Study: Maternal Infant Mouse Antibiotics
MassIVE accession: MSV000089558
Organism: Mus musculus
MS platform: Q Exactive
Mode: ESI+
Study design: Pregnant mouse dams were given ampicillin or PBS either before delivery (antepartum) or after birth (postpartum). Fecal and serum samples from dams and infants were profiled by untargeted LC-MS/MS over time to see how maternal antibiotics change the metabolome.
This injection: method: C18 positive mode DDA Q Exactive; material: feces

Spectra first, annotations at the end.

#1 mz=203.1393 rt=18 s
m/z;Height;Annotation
100.076;1000;C5H10NO+ (loss of C4H9NO2)
203.139;441;C9H19N2O3+ (precursor)
158.129;399;
116.071;375;C5H10NO2+ (loss of C4H9NO)
84.081;328;C5H10N+ (loss of C4H9NO3)
70.066;271;C4H8N+ (loss of C5H11NO3)
129.102;197;C6H13N2O+ (loss of C3H6O2)
134.081;188;C5H12NO3+ (loss of C4H7N)
126.055;184;C6H8NO2+ (loss of C3H11NO)
138.055;151;
60.081;149;C3H10N+ (loss of C6H9NO3)
126.091;147;C7H12NO+ (loss of C2H7NO2)
186.076;140;
85.029;136;C4H5O2+ (loss of C5H14N2O)
#2 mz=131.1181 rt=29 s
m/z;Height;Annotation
86.097;1000;C5H12N+ (loss of CH3NO)
103.054;605;
114.092;119;C6H12NO+ (loss of NH3)
72.081;66;C4H10N+ (loss of C2H5NO)
104.058;59;
69.070;35;
90.055;26;
71.050;21;
#3 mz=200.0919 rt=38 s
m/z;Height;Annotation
154.086;1000;C8H12NO2+ (loss of CH2O2)
182.081;293;C9H12NO3+ (loss of H2O)
200.092;201;C9H14NO4+ (precursor)
126.091;142;C7H12NO+ (loss of C2H2O3)
114.055;117;C5H8NO2+ (loss of C4H6O2)
174.055;117;
155.090;87;
86.097;68;C5H12N+ (loss of C4H2O4)
137.060;68;C8H9O2+ (loss of CH5NO2)
86.060;59;C4H8NO+ (loss of C5H6O3)
70.066;56;C4H8N+ (loss of C5H6O4)
136.076;54;C8H10NO+ (loss of CH2O2 + H2O)
184.097;52;
131.974;49;

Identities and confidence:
1 (203.1393): Ion formula C9H19N2O3+; adduct and structure open.
2 (131.1181): Ion formula C6H15N2O+; adduct and structure open. Likely class: Carboxylic acids and derivatives. Possibly formed in the source.
3 (200.0919): Best ion formula, uncertain: C9H14NO4+.
